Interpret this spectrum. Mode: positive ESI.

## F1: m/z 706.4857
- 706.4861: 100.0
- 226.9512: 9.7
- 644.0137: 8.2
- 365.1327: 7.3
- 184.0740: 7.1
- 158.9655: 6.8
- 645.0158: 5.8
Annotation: [M+H]+ of PC O-32:7, C40H68NO7P (rule-based lipid annotation). It comes off at 8.6 min.

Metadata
Species: Homo sapiens
Instrument: impact
Method: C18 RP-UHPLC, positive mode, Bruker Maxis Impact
Material: Urine
Title: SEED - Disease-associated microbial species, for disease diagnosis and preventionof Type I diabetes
